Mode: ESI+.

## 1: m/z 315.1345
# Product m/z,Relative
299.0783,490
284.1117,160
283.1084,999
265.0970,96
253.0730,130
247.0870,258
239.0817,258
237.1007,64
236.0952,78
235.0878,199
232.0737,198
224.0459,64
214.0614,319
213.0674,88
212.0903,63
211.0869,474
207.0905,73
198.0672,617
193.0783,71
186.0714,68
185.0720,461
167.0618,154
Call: Likely formula C17H18N2O4 ([M+H]+, ion C17H19N2O4+). Likely class: Harmala alkaloids. Confidence 0.94. Eluted at 205 s.
Assigned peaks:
167.0618 = C11H7N2+
185.0720 = C11H9N2O+
198.0672 = C13H10O2+•
211.0869 = C13H11N2O+
213.0674 = C12H9N2O2+
232.0737 = C13H12O4+•
235.0878 = C15H11N2O+ (loss of C2H8O3)
239.0817 = C14H11N2O2+ (loss of C3H8O2)
247.0870 = C16H11N2O+ (loss of CH8O3)
283.1084 = C16H15N2O3+ (loss of CH4O)
Chance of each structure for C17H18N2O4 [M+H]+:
COC(CC(=O)c1nccc2c1[nH]c1ccccc12)C(O)CO (in silico) 13%
other 87%

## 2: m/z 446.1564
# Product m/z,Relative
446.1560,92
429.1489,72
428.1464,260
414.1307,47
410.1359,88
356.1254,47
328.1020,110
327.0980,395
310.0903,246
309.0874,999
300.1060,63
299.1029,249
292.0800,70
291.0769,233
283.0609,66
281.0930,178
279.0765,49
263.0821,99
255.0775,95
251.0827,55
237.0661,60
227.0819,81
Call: Likely formula C21H23N3O8 ([M+H]+, ion C21H24N3O8+). Confidence 0.97. Eluted at 258 s.
Assigned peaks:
227.0819 = C13H11N2O2+
237.0661 = C14H9N2O2+
251.0827 = C15H11N2O2+
255.0775 = C14H11N2O3+
263.0821 = C16H11N2O2+
279.0765 = C16H11N2O3+
281.0930 = C16H13N2O3+
283.0609 = C16H11O5+
299.1029 = C16H15N2O4+
309.0874 = C17H13N2O4+
327.0980 = C17H15N2O5+
356.1254 = C18H18N3O5+ (loss of C3H6O3)
410.1359 = C21H20N3O6+ (loss of 2 H2O)
414.1307 = C20H20N3O7+ (loss of CH4O)
428.1464 = C21H22N3O7+ (loss of H2O)
446.1560 = precursor
Chance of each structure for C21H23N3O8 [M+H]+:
CC(O)C(NC(=O)c1cc2c([nH]c3ccccc32)c(C(=O)CC(O)C(O)CO)n1)C(=O)O (in silico) 12%
other 88%

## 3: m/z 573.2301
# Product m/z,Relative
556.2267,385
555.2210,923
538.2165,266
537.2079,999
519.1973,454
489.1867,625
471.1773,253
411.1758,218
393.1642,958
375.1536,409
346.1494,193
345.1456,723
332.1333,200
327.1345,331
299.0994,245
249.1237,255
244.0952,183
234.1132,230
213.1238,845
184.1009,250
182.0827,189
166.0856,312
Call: Ion C25H28F3N10O3+; neutral C25H27F3N10O3, RDBE 16; structure open. Eluted at 201 s.
Assigned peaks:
182.0827 = C9H12NO3+
213.1238 = C10H17N2O3+
327.1345 = C11H16FN8O3+
393.1642 = C21H19F2N6+
471.1773 = C23H22F3N6O2+
489.1867 = C23H24F3N6O3+ (loss of C2H4N4)
519.1973 = C22H24F3N9O3+•
537.2079 = C25H25F2N9O3+•
538.2165 = C25H25F3N10O+•
555.2210 = C25H26F3N10O2+ (loss of H2O)

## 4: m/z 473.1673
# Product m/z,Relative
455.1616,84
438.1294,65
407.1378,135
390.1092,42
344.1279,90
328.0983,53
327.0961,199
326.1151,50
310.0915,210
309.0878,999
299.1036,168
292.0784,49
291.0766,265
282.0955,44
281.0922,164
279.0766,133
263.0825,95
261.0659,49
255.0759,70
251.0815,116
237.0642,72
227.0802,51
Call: Likely formula C22H24N4O8 ([M+H]+, ion C22H25N4O8+). Confidence 0.94. Eluted at 243 s.
Assigned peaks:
251.0815 = C15H11N2O2+
261.0659 = C16H9N2O2+
263.0825 = C16H11N2O2+
279.0766 = C16H11N2O3+
281.0922 = C16H13N2O3+
291.0766 = C17H11N2O3+
299.1036 = C16H15N2O4+
309.0878 = C17H13N2O4+
326.1151 = C17H16N3O4+
327.0961 = C14H17NO8+•
390.1092 = C21H16N3O5+ (loss of CH9NO3)

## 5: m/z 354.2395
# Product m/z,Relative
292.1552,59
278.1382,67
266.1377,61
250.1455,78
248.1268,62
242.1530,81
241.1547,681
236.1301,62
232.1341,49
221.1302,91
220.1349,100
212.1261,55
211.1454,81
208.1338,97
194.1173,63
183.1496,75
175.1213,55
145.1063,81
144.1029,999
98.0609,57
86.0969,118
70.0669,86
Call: Likely formula C18H31N3O4 ([M+H]+, ion C18H32N3O4+). Confidence 0.99. Eluted at 216 s.
Assigned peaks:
86.0969 = C5H12N+
98.0609 = C5H8NO+
144.1029 = C7H14NO2+
183.1496 = C10H19N2O+
194.1173 = C11H16NO2+
208.1338 = C12H18NO2+
211.1454 = C11H19N2O2+
220.1349 = C13H18NO2+
241.1547 = C12H21N2O3+
250.1455 = C14H20NO3+

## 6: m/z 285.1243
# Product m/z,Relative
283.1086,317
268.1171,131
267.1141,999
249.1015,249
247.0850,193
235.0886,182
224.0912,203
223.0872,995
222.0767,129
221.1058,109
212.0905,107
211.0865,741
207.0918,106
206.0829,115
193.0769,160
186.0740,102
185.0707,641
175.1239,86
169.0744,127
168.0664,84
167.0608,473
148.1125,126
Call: Likely formula C16H16N2O3 ([M+H]+, ion C16H17N2O3+). Confidence 0.97. Eluted at 219 s.
Assigned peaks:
148.1125 = C10H14N+
167.0608 = C11H7N2+
169.0744 = C8H11NO3+•
185.0707 = C11H9N2O+
193.0769 = C13H9N2+ (loss of C3H8O3)
207.0918 = C14H11N2+ (loss of C2H6O3)
211.0865 = C13H11N2O+ (loss of C3H6O2)
221.1058 = C12H15NO3+•
223.0872 = C14H11N2O+ (loss of C2H6O2)
267.1141 = C16H15N2O2+ (loss of H2O)
Chance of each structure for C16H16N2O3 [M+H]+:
Fusarindole D, O=C(CCC(O)CO)c1nccc2c1[nH]c1ccccc12 18%
CC(O)C(O)CC(=O)c1nccc2c1[nH]c1ccccc12 (in silico) 13%
Fusarindole E, O=C(c1nccc2c1[nH]c1ccccc12)C(O)CCCO 6%
other 63%

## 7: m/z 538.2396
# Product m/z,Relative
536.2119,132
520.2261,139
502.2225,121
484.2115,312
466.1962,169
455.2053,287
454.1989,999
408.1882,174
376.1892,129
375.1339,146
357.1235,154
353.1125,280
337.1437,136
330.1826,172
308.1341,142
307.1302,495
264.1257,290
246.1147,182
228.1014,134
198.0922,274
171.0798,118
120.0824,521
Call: No confident match or formula. Eluted at 240 s.

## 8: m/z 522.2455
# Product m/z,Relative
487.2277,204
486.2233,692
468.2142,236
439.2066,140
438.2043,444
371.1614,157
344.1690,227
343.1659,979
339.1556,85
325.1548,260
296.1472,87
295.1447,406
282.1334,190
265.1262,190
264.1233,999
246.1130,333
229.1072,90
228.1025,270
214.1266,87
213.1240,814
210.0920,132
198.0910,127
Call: Likely formula C25H35N3O9 ([M+H]+, ion C25H36N3O9+). Confidence 0.93. Eluted at 207 s.
Assigned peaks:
198.0910 = C13H12NO+
210.0920 = C14H12NO+
213.1240 = C10H17N2O3+
228.1025 = C14H14NO2+
246.1130 = C14H16NO3+
264.1233 = C14H18NO4+
295.1447 = C18H19N2O2+
325.1548 = C19H21N2O3+
339.1556 = C16H23N2O6+
343.1659 = C19H23N2O4+
371.1614 = C20H23N2O5+
438.2043 = C24H28N3O5+ (loss of CH8O4)
468.2142 = C25H30N3O6+ (loss of 3 H2O)
486.2233 = C25H32N3O7+ (loss of 2 H2O)
Chance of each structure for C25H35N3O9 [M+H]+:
O=C(CNC(Cc1ccccc1)C(=O)N1CCCC1C(=O)N1CCCC1C(=O)O)C(O)C(O)C(O)CO (in silico) 14%
O=C(O)C1CCCN1C(=O)C1CCCN1C(=O)C(Cc1ccccc1)NCC1(O)OC(CO)C(O)C1O (in silico) 4%
other 82%

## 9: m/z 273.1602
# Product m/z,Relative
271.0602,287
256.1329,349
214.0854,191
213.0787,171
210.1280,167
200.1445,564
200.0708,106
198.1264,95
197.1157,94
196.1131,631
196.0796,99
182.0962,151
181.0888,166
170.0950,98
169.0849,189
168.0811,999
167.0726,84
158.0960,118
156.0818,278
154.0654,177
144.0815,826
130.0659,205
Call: Likely formula C16H20N2O2 ([M+H]+, ion C16H21N2O2+). Confidence 0.99. Eluted at 230 s.
Assigned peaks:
130.0659 = C9H8N+
144.0815 = C10H10N+
154.0654 = C11H8N+
156.0818 = C11H10N+
158.0960 = C11H12N+
168.0811 = C12H10N+
181.0888 = C13H11N+•
182.0962 = C13H12N+ (loss of C3H9NO2)
196.1131 = C14H14N+ (loss of C2H7NO2)
200.0708 = C12H10NO2+ (loss of C4H11N)
200.1445 = C14H18N+ (loss of C2H3NO2)
210.1280 = C15H16N+ (loss of CH5NO2)
213.0787 = C13H11NO2+•
Chance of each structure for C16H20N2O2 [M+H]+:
CC(C)CC1NC(C(=O)O)Cc2c1[nH]c1ccccc21 25%
CCCCC1NC(C(=O)O)Cc2c1[nH]c1ccccc21 6%
CC(C)=CCc1[nH]c2ccccc2c1CC(N)C(=O)O 4%
other 65%

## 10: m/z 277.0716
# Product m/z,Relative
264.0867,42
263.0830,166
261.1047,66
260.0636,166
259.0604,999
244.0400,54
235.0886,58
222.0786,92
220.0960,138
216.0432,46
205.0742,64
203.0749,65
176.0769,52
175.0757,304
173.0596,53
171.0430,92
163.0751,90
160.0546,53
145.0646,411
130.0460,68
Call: Composition C14H13O6+; not identified further. Confidence 0.97. Eluted at 253 s.
Assigned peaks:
145.0646 = C10H9O+
163.0751 = C10H11O2+
173.0596 = C11H9O2+
175.0757 = C11H11O2+
259.0604 = C14H11O5+ (loss of H2O)

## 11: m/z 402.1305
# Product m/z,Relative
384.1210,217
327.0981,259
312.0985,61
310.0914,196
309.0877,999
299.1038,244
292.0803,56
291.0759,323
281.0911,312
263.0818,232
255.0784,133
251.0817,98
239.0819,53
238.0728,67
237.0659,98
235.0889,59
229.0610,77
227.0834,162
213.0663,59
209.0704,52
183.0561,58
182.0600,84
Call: Likely formula C19H19N3O7 ([M+H]+, ion C19H20N3O7+). Confidence 0.93. Eluted at 251 s.
Assigned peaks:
182.0600 = C12H8NO+
183.0561 = C11H7N2O+
213.0663 = C12H9N2O2+
229.0610 = C12H9N2O3+
237.0659 = C14H9N2O2+
239.0819 = C14H11N2O2+
251.0817 = C15H11N2O2+
263.0818 = C16H11N2O2+
281.0911 = C13H15NO6+•
299.1038 = C16H15N2O4+
309.0877 = C17H13N2O4+ (loss of C2H7NO3)
327.0981 = C17H15N2O5+ (loss of C2H5NO2)
384.1210 = C19H18N3O6+ (loss of H2O)

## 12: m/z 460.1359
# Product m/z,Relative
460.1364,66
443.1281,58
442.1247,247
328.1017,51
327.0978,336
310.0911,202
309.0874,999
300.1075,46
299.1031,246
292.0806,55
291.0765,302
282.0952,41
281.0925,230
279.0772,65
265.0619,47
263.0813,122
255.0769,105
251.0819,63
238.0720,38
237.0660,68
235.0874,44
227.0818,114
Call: Composition C21H22N3O9+; not identified further. Likely class: Carboxylic acids and derivatives. Confidence 0.92. Eluted at 254 s.
Assigned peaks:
227.0818 = C13H11N2O2+
235.0874 = C15H11N2O+
237.0660 = C14H9N2O2+
251.0819 = C15H11N2O2+
255.0769 = C14H11N2O3+
265.0619 = C15H9N2O3+
279.0772 = C16H11N2O3+
281.0925 = C16H13N2O3+
291.0765 = C17H11N2O3+
299.1031 = C16H15N2O4+
309.0874 = C17H13N2O4+
327.0978 = C17H15N2O5+
442.1247 = C21H20N3O8+ (loss of H2O)
460.1364 = precursor

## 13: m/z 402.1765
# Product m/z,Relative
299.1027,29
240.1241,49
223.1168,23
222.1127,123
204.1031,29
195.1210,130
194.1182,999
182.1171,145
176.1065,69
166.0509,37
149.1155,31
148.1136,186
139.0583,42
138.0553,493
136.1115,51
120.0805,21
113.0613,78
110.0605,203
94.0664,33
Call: Likely formula C18H27NO9 ([M+H]+, ion C18H28NO9+). Confidence 0.99. Eluted at 242 s.
Assigned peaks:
110.0605 = C6H8NO+
136.1115 = C9H14N+
138.0553 = C7H8NO2+
182.1171 = C10H16NO2+
194.1182 = C11H16NO2+
222.1127 = C12H16NO3+
240.1241 = C12H18NO4+

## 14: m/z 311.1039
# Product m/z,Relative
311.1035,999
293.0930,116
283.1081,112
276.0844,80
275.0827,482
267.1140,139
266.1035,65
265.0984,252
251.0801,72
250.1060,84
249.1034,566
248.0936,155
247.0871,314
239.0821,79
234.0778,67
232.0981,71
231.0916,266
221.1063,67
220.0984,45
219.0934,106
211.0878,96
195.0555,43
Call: Likely formula C17H14N2O4 ([M+H]+, ion C17H15N2O4+). Confidence 0.97. Eluted at 212 s.
Assigned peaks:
195.0555 = C12H7N2O+
211.0878 = C13H11N2O+
231.0916 = C16H11N2+ (loss of CH4O4)
234.0778 = C12H12NO4+ (loss of C5H3N)
239.0821 = C14H11N2O2+ (loss of C3H4O2)
247.0871 = C16H11N2O+ (loss of CH2O2 + H2O)
249.1034 = C16H13N2O+ (loss of CH2O3)
265.0984 = C16H13N2O2+ (loss of CH2O2)
267.1140 = C16H15N2O2+ (loss of CO2)
275.0827 = C17H11N2O2+ (loss of 2 H2O)
283.1081 = C16H15N2O3+ (loss of CO)
293.0930 = C17H13N2O3+ (loss of H2O)
311.1035 = precursor

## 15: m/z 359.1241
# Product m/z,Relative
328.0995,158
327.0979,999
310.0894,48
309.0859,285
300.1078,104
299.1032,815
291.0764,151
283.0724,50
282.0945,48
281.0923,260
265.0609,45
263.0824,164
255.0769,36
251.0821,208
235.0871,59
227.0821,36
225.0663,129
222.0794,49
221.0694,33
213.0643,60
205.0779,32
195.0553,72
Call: Likely formula C18H18N2O6 ([M+H]+, ion C18H19N2O6+). Confidence 0.97. Eluted at 240 s.
Assigned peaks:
195.0553 = C12H7N2O+
225.0663 = C13H9N2O2+
235.0871 = C15H11N2O+
251.0821 = C15H11N2O2+
263.0824 = C16H11N2O2+ (loss of C2H8O4)
265.0609 = C15H9N2O3+ (loss of C3H10O3)
281.0923 = C16H13N2O3+ (loss of C2H6O3)
283.0724 = C15H11N2O4+ (loss of C3H8O2)
291.0764 = C17H11N2O3+ (loss of CH8O3)
299.1032 = C16H15N2O4+ (loss of C2H4O2)
327.0979 = C17H15N2O5+ (loss of CH4O)

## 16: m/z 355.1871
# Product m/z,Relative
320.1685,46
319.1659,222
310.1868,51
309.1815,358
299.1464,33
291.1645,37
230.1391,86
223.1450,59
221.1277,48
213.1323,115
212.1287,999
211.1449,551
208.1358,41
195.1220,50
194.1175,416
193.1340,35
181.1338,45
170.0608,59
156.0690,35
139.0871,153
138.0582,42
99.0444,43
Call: Composition C17H27N2O6+; not identified further. Confidence 0.95. Eluted at 204 s.
Assigned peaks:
99.0444 = C5H7O2+
139.0871 = C7H11N2O+
170.0608 = C11H8NO+
181.1338 = C10H17N2O+
194.1175 = C11H16NO2+
211.1449 = C11H19N2O2+
212.1287 = C11H18NO3+
223.1450 = C12H19N2O2+
230.1391 = C11H20NO4+
309.1815 = C16H25N2O4+ (loss of CH2O2)
319.1659 = C17H23N2O4+ (loss of 2 H2O)
Chance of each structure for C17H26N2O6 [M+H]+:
CC(C)CC1C(=O)N2CCCC2C2(O)OC(C(=O)O)(C(C)C)C(=O)N12 14%
O=C(O)CC=CCC(=O)NCCCCCNC(=O)CC=CCC(=O)O (in silico) 3%
other 83%

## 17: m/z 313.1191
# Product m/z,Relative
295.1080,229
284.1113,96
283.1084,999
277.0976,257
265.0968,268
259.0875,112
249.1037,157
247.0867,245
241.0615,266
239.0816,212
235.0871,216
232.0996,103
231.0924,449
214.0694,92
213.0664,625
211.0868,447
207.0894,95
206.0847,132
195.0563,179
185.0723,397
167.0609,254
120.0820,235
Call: Likely formula C17H16N2O4 ([M+H]+, ion C17H17N2O4+). Confidence 0.95. Eluted at 218 s.
Assigned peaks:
120.0820 = C8H10N+
167.0609 = C11H7N2+
185.0723 = C11H9N2O+
195.0563 = C12H7N2O+
206.0847 = C14H10N2+•
211.0868 = C13H11N2O+
213.0664 = C12H9N2O2+
231.0924 = C16H11N2+ (loss of CH6O4)
232.0996 = C16H12N2+•
235.0871 = C15H11N2O+ (loss of C2H6O3)
239.0816 = C14H11N2O2+ (loss of C3H6O2)
241.0615 = C13H9N2O3+ (loss of C4H8O)
247.0867 = C16H11N2O+ (loss of CH6O3)
249.1037 = C16H13N2O+ (loss of CH2O2 + H2O)
259.0875 = C17H11N2O+ (loss of 3 H2O)
277.0976 = C17H13N2O2+ (loss of 2 H2O)
283.1084 = C16H15N2O3+ (loss of CH2O)
295.1080 = C17H15N2O3+ (loss of H2O)

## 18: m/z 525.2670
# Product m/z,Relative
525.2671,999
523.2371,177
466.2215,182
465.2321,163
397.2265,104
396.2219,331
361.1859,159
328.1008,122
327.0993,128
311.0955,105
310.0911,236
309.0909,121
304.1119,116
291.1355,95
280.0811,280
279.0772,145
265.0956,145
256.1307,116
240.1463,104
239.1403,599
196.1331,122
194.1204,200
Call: No confident match or formula. Eluted at 237 s.

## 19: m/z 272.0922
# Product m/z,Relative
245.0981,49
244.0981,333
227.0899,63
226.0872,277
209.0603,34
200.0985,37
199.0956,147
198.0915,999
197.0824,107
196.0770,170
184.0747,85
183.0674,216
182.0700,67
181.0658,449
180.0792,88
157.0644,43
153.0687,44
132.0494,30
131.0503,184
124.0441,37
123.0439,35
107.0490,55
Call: Likely formula C15H13NO4 ([M+H]+, ion C15H14NO4+). Confidence 0.92. Eluted at 198 s.
Assigned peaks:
107.0490 = C7H7O+
131.0503 = C9H7O+
157.0644 = C11H9O+
181.0658 = C13H9O+ (loss of C2H5NO3)
183.0674 = C12H9NO+•
196.0770 = C13H10NO+ (loss of C2H4O3)
198.0915 = C13H12NO+ (loss of C2H2O3)
226.0872 = C14H12NO2+ (loss of CH2O2)
244.0981 = C14H14NO3+ (loss of CO)

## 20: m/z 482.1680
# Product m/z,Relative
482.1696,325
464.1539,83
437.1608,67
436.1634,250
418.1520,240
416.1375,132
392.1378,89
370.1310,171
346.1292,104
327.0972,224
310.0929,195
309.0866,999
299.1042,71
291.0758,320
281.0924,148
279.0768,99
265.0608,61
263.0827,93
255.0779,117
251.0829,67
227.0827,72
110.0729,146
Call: Likely formula C23H23N5O7 ([M+H]+, ion C23H24N5O7+). Confidence 0.91. Eluted at 225 s.
Assigned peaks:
227.0827 = C13H11N2O2+
251.0829 = C15H11N2O2+
255.0779 = C14H11N2O3+
263.0827 = C16H11N2O2+
265.0608 = C15H9N2O3+
279.0768 = C16H11N2O3+
281.0924 = C16H13N2O3+
291.0758 = C15H9N5O2+•
299.1042 = C16H15N2O4+
309.0866 = C15H11N5O3+•
327.0972 = C15H13N5O4+•
346.1292 = C18H20NO6+
370.1310 = C21H16N5O2+
416.1375 = C22H18N5O4+ (loss of CH6O3)
418.1520 = C22H20N5O4+ (loss of CH2O2 + H2O)
436.1634 = C22H22N5O5+ (loss of CH2O2)
482.1696 = precursor

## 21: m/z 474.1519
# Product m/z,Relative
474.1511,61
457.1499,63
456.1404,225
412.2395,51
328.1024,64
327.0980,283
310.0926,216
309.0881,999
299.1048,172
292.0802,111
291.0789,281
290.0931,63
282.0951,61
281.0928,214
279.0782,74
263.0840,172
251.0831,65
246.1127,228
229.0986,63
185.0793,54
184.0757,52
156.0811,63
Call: Likely formula C22H23N3O9 ([M+H]+, ion C22H24N3O9+). Confidence 0.94. Eluted at 255 s.
Assigned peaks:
156.0811 = C11H10N+
184.0757 = C12H10NO+
229.0986 = C13H13N2O2+
246.1127 = C14H16NO3+
251.0831 = C15H11N2O2+
279.0782 = C16H11N2O3+
281.0928 = C16H13N2O3+
290.0931 = C17H12N3O2+
309.0881 = C17H13N2O4+
327.0980 = C17H15N2O5+
456.1404 = C22H22N3O8+ (loss of H2O)
474.1511 = precursor
Chance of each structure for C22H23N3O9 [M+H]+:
O=C(O)CCC(NC(=O)c1cc2c([nH]c3ccccc32)c(C(=O)CC(O)C(O)CO)n1)C(=O)O (in silico) 11%
other 89%

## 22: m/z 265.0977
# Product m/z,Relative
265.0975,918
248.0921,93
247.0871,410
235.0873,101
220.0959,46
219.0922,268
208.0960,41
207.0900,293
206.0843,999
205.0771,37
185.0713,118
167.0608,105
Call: Composition C16H13N2O2+; not identified further. Confidence 1.00. Eluted at 236 s.
Assigned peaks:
167.0608 = C11H7N2+ (loss of C5H6O2)
185.0713 = C11H9N2O+ (loss of C5H4O)
206.0843 = C14H10N2+•
219.0922 = C15H11N2+ (loss of CH2O2)
235.0873 = C15H11N2O+ (loss of CH2O)
247.0871 = C16H11N2O+ (loss of H2O)
265.0975 = precursor

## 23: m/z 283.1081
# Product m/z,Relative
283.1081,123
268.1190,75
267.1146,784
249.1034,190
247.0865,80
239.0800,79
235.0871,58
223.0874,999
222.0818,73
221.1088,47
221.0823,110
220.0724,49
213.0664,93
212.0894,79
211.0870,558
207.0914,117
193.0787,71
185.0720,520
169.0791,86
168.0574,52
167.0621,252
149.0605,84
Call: Composition C16H15N2O3+; not identified further. Confidence 0.94. Co-elutes with scan 17, which gives this ion as a fragment: possibly formed in the source. Eluted at 221 s.
Assigned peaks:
149.0605 = C9H9O2+
185.0720 = C11H9N2O+ (loss of C5H6O2)
207.0914 = C14H11N2+ (loss of C2H4O3)
211.0870 = C13H11N2O+ (loss of C3H4O2)
213.0664 = C12H9N2O2+ (loss of C4H6O)
221.1088 = C15H13N2+ (loss of CH2O3)
223.0874 = C14H11N2O+ (loss of C2H4O2)
235.0871 = C15H11N2O+ (loss of CH4O2)
247.0865 = C16H11N2O+ (loss of 2 H2O)
283.1081 = precursor

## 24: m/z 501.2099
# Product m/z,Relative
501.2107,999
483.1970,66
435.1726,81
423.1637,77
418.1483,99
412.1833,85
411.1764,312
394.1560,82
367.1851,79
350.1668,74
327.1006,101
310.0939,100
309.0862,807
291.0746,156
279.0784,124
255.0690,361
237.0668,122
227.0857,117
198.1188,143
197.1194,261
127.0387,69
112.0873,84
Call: No annotation. Eluted at 235 s.

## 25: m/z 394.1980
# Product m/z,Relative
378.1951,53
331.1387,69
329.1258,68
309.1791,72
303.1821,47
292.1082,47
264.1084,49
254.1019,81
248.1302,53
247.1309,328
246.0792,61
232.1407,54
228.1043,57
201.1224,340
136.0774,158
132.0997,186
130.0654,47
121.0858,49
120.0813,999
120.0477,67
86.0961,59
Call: No confident match or formula. Eluted at 211 s.

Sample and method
Source given for the study: food fermentation metagenome
Instrument: maXis
Preparation in this study: Standard ethanol extraction; C18 reversed-phase UHPLC, Bruker maXis Impact, positive polarity data-dependent LC-MS/MS.
Material: Miso_fermented_soybean_paste
Food description: Organic Traditional Red Miso - Miso Master Organic - miso paste (very brown)
Method: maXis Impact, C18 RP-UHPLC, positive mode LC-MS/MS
Extract: ethanol
Dose: 10 uL injection
Project: GFOP - Food - Plate4 fermented
Accession: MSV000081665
